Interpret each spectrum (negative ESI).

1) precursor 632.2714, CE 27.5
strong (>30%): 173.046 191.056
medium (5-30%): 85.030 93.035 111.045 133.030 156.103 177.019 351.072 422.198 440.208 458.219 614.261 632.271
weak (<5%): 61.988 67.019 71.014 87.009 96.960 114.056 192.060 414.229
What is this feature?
Ion formula probably C32H42NO12-.
Annotated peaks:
  67.019 = C4H3O-
  85.030 = C4H5O2-
  87.009 = C3H3O3-
  93.035 = C6H5O-
  111.045 = C6H7O2-
  133.030 = C8H5O2-
  156.103 = C8H14NO2-
  173.046 = C7H9O5-
  177.019 = C9H5O4-
  191.056 = C7H11O6-
  414.229 = C24H32NO5-
  422.198 = C25H28NO5-
  440.208 = C25H30NO6- loss of C7H12O6
  458.219 = C25H32NO7- loss of C7H10O5
  614.261 = C32H40NO11- loss of H2O
  632.271 = C32H42NO12- precursor

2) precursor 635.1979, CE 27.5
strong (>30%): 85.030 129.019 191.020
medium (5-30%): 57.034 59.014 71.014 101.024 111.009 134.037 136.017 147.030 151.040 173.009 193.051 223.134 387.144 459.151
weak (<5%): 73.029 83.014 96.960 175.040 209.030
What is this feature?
Likely formula C30H36O15 ([M-H]-, ion C30H35O15-).
Annotated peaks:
  57.034 = C3H5O-
  59.014 = C2H3O2-
  71.014 = C3H3O2-
  73.029 = C3H5O2-
  83.014 = C4H3O2-
  85.030 = C4H5O2-
  101.024 = C4H5O3-
  111.009 = C5H3O3-
  129.019 = C5H5O4-
  147.030 = C5H7O5-
  151.040 = C8H7O3-
  173.009 = C6H5O6-
  175.040 = C10H7O3-
  191.020 = C6H7O7-
  193.051 = C10H9O4-
  209.030 = C6H9O8-
  223.134 = C13H19O3-
  459.151 = C20H27O12- loss of C10H8O3

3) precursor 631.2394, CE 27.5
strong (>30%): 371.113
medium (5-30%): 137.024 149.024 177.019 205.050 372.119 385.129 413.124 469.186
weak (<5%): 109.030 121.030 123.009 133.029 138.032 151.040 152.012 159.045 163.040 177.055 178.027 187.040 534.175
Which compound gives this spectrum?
Likely formula C32H40O13 ([M-H]-, ion C32H39O13-).
Annotated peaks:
  133.029 = C8H5O2-
  137.024 = C7H5O3-
  149.024 = C8H5O3-
  177.019 = C9H5O4-
  177.055 = C10H9O3-
  187.040 = C11H7O3-
  205.050 = C11H9O4-
  371.113 = C20H19O7-
  385.129 = C21H21O7-
  413.124 = C22H21O8-

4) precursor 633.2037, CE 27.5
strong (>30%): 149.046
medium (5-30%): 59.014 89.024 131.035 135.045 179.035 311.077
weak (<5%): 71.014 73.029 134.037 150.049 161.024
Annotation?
Composition C27H37O17-; not identified further.
Annotated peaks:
  59.014 = C2H3O2-
  89.024 = C3H5O3-
  131.035 = C5H7O4-
  135.045 = C8H7O2-
  149.046 = C5H9O5-
  179.035 = C9H7O4-
  311.077 = C14H15O8-

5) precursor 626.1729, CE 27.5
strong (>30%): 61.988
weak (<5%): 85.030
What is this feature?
Formula only (level 4): ion C27H32NO16-; adduct uncertain.

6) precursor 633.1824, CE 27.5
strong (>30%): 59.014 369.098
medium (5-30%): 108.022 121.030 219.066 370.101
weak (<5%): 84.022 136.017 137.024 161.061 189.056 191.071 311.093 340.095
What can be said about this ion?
Composition C30H33O15-; not identified further.
Annotated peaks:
  59.014 = C2H3O2-
  121.030 = C7H5O2-
  219.066 = C12H11O4-
  369.098 = C20H17O7-

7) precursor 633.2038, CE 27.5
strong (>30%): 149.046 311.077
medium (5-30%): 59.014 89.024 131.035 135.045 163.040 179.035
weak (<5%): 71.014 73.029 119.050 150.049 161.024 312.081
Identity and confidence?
Composition C27H37O17-; not identified further.
Annotated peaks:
  59.014 = C2H3O2-
  89.024 = C3H5O3-
  131.035 = C5H7O4-
  135.045 = C8H7O2-
  149.046 = C5H9O5-
  163.040 = C9H7O3-
  179.035 = C9H7O4-
  311.077 = C14H15O8-

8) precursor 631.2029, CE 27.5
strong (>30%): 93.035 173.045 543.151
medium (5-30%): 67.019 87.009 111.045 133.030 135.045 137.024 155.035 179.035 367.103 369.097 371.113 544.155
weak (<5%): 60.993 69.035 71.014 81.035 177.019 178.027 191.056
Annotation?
Likely formula C31H36O14 ([M-H]-, ion C31H35O14-).
Annotated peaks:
  67.019 = C4H3O-
  71.014 = C3H3O2-
  87.009 = C3H3O3-
  93.035 = C6H5O-
  111.045 = C6H7O2-
  133.030 = C8H5O2-
  135.045 = C8H7O2-
  137.024 = C7H5O3-
  155.035 = C7H7O4-
  173.045 = C7H9O5-
  179.035 = C9H7O4-
  367.103 = C17H19O9-
  371.113 = C20H19O7-
  543.151 = C27H27O12- loss of C4H8O2

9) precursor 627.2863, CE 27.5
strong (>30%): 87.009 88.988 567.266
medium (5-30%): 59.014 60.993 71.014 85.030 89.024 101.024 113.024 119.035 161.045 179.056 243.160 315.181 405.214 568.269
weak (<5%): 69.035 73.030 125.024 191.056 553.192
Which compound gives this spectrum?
Composition C27H47O16-; not identified further.
Annotated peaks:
  59.014 = C2H3O2-
  60.993 = CHO3-
  69.035 = C4H5O-
  71.014 = C3H3O2-
  85.030 = C4H5O2-
  87.009 = C3H3O3-
  88.988 = C2HO4-
  89.024 = C3H5O3-
  101.024 = C4H5O3-
  113.024 = C5H5O3-
  119.035 = C4H7O4-
  161.045 = C6H9O5-
  179.056 = C6H11O6-
  405.214 = C19H33O9-
  567.266 = C25H43O14- loss of C2H4O2

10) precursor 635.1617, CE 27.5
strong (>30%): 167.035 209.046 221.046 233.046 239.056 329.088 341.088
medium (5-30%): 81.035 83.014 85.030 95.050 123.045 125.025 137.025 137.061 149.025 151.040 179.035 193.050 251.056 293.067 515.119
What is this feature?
Best formula C29H32O16 as [M-H]-; not identified further.
Annotated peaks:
  81.035 = C5H5O-
  83.014 = C4H3O2-
  85.030 = C4H5O2-
  95.050 = C6H7O-
  123.045 = C7H7O2-
  125.025 = C6H5O3-
  137.025 = C7H5O3-
  137.061 = C8H9O2-
  149.025 = C8H5O3-
  151.040 = C8H7O3-
  167.035 = C8H7O4-
  179.035 = C9H7O4-
  193.050 = C10H9O4-
  209.046 = C10H9O5-
  221.046 = C11H9O5-
  233.046 = C12H9O5-
  239.056 = C11H11O6-
  251.056 = C12H11O6-
  293.067 = C14H13O7-
  329.088 = C14H17O9-
  341.088 = C15H17O9-
  515.119 = C25H23O12- loss of C4H8O4

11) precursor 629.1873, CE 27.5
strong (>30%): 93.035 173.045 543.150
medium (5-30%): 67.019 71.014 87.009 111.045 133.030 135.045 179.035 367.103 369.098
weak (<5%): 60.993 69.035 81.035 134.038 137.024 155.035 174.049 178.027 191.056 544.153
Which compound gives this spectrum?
Likely formula C31H34O14 ([M-H]-, ion C31H33O14-).
Annotated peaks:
  67.019 = C4H3O-
  71.014 = C3H3O2-
  87.009 = C3H3O3-
  93.035 = C6H5O-
  111.045 = C6H7O2-
  133.030 = C8H5O2-
  135.045 = C8H7O2-
  137.024 = C7H5O3-
  155.035 = C7H7O4-
  173.045 = C7H9O5-
  179.035 = C9H7O4-
  543.150 = C27H27O12- loss of C4H6O2

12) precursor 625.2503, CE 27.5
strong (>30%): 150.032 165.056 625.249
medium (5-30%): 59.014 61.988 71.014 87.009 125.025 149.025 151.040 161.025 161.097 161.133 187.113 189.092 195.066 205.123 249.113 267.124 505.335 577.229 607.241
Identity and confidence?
Composition C30H41O14-; not identified further.
Annotated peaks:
  59.014 = C2H3O2-
  71.014 = C3H3O2-
  87.009 = C3H3O3-
  125.025 = C6H5O3-
  149.025 = C8H5O3-
  150.032 = C8H6O3-•
  151.040 = C8H7O3-
  161.025 = C9H5O3-
  161.097 = C11H13O-
  161.133 = C12H17-
  165.056 = C9H9O3-
  187.113 = C13H15O-
  189.092 = C12H13O2-
  195.066 = C10H11O4-
  249.113 = C14H17O4-
  267.124 = C14H19O5-
  577.229 = C29H37O12- loss of CH4O2
  607.241 = C30H39O13- loss of H2O
  625.249 = C30H41O14- precursor

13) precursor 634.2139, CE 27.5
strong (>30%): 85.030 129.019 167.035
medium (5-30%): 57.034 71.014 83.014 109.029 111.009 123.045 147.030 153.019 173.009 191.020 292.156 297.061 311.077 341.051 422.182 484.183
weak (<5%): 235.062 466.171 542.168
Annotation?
Likely formula C30H37NO14 ([M-H]-, ion C30H36NO14-).
Annotated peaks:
  57.034 = C3H5O-
  71.014 = C3H3O2-
  83.014 = C4H3O2-
  85.030 = C4H5O2-
  109.029 = C6H5O2-
  111.009 = C5H3O3-
  123.045 = C7H7O2-
  129.019 = C5H5O4-
  147.030 = C5H7O5-
  153.019 = C7H5O4-
  167.035 = C8H7O4-
  173.009 = C6H5O6-
  191.020 = C6H7O7-
  235.062 = C12H11O5-
  292.156 = C16H22NO4-
  297.061 = C13H13O8-
  422.182 = C21H28NO8-
  466.171 = C22H28NO10- loss of C8H8O4
  484.183 = C22H30NO11- loss of C8H6O3
  542.168 = C27H28NO11- loss of C3H8O3

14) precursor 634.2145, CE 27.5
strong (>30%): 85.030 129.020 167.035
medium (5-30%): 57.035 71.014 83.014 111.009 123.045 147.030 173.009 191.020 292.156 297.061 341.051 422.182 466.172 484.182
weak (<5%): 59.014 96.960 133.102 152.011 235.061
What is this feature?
Likely formula C30H37NO14 ([M-H]-, ion C30H36NO14-).
Annotated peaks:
  57.035 = C3H5O-
  71.014 = C3H3O2-
  83.014 = C4H3O2-
  85.030 = C4H5O2-
  111.009 = C5H3O3-
  123.045 = C7H7O2-
  129.020 = C5H5O4-
  147.030 = C5H7O5-
  167.035 = C8H7O4-
  173.009 = C6H5O6-
  191.020 = C6H7O7-
  292.156 = C16H22NO4-
  297.061 = C13H13O8-
  341.051 = C14H13O10-
  422.182 = C21H28NO8-
  466.172 = C22H28NO10- loss of C8H8O4
  484.182 = C22H30NO11- loss of C8H6O3

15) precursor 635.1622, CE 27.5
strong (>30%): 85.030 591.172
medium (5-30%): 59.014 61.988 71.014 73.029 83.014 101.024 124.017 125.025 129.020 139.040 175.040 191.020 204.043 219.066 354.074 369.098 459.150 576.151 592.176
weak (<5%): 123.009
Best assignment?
Likely formula C29H32O16 ([M-H]-, ion C29H31O16-).
Annotated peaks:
  59.014 = C2H3O2-
  71.014 = C3H3O2-
  73.029 = C3H5O2-
  83.014 = C4H3O2-
  85.030 = C4H5O2-
  101.024 = C4H5O3-
  124.017 = C6H4O3-•
  125.025 = C6H5O3-
  129.020 = C5H5O4-
  139.040 = C7H7O3-
  175.040 = C10H7O3-
  191.020 = C6H7O7-
  204.043 = C11H8O4-•
  219.066 = C12H11O4-
  369.098 = C20H17O7-
  591.172 = C28H31O14- loss of CO2

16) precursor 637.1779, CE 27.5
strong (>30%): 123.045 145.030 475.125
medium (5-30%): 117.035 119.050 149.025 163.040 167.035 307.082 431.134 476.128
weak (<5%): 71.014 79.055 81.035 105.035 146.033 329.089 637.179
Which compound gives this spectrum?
Likely formula C29H34O16 ([M-H]-, ion C29H33O16-).
Annotated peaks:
  117.035 = C8H5O-
  119.050 = C8H7O-
  123.045 = C7H7O2-
  145.030 = C9H5O2-
  149.025 = C8H5O3-
  163.040 = C9H7O3-
  167.035 = C8H7O4-
  307.082 = C15H15O7-
  431.134 = C22H23O9-
  475.125 = C23H23O11- loss of C6H10O5
  637.179 = C29H33O16- precursor

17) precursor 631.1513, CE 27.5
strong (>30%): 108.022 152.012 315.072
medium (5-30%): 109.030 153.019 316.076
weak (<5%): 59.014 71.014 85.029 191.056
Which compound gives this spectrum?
C26H31O18-: either [2M-H]- of C13H16O9, whose ion is the main fragment, or one molecule of that size.
Annotated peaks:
  108.022 = C6H4O2-•
  109.030 = C6H5O2-
  152.012 = C7H4O4-•
  153.019 = C7H5O4-
  315.072 = C13H15O9-

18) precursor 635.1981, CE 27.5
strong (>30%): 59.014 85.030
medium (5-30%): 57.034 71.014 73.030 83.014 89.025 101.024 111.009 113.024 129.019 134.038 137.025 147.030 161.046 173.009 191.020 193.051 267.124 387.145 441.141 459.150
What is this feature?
Likely formula C30H36O15 ([M-H]-, ion C30H35O15-).
Annotated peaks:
  57.034 = C3H5O-
  59.014 = C2H3O2-
  71.014 = C3H3O2-
  73.030 = C3H5O2-
  83.014 = C4H3O2-
  85.030 = C4H5O2-
  89.025 = C3H5O3-
  101.024 = C4H5O3-
  111.009 = C5H3O3-
  113.024 = C5H5O3-
  129.019 = C5H5O4-
  137.025 = C7H5O3-
  147.030 = C5H7O5-
  161.046 = C6H9O5-
  173.009 = C6H5O6-
  191.020 = C6H7O7-
  193.051 = C10H9O4-
  267.124 = C14H19O5-
  441.141 = C20H25O11- loss of C10H10O4
  459.150 = C20H27O12- loss of C10H8O3

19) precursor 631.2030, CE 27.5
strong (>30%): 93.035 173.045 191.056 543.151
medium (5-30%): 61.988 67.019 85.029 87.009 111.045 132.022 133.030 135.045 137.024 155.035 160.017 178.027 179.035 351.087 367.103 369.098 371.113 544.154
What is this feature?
Likely formula C31H36O14 ([M-H]-, ion C31H35O14-).
Annotated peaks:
  67.019 = C4H3O-
  85.029 = C4H5O2-
  87.009 = C3H3O3-
  93.035 = C6H5O-
  111.045 = C6H7O2-
  133.030 = C8H5O2-
  135.045 = C8H7O2-
  137.024 = C7H5O3-
  155.035 = C7H7O4-
  173.045 = C7H9O5-
  179.035 = C9H7O4-
  191.056 = C7H11O6-
  367.103 = C17H19O9-
  369.098 = C20H17O7-
  371.113 = C20H19O7-
  543.151 = C27H27O12- loss of C4H8O2

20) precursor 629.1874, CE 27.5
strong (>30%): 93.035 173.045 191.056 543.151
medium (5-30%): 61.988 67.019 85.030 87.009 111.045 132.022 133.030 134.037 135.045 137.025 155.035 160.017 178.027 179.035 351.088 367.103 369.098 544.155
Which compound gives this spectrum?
Likely formula C31H34O14 ([M-H]-, ion C31H33O14-). Likely class: Organooxygen compounds.
Annotated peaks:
  67.019 = C4H3O-
  85.030 = C4H5O2-
  87.009 = C3H3O3-
  93.035 = C6H5O-
  111.045 = C6H7O2-
  133.030 = C8H5O2-
  135.045 = C8H7O2-
  137.025 = C7H5O3-
  155.035 = C7H7O4-
  173.045 = C7H9O5-
  178.027 = C9H6O4-•
  179.035 = C9H7O4-
  191.056 = C7H11O6-
  351.088 = C20H15O6-
  367.103 = C17H19O9-
  369.098 = C20H17O7-
  543.151 = C27H27O12- loss of C4H6O2

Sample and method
Study organism: Zanthoxylum armatum
Acquired on: Q Exactive
Project: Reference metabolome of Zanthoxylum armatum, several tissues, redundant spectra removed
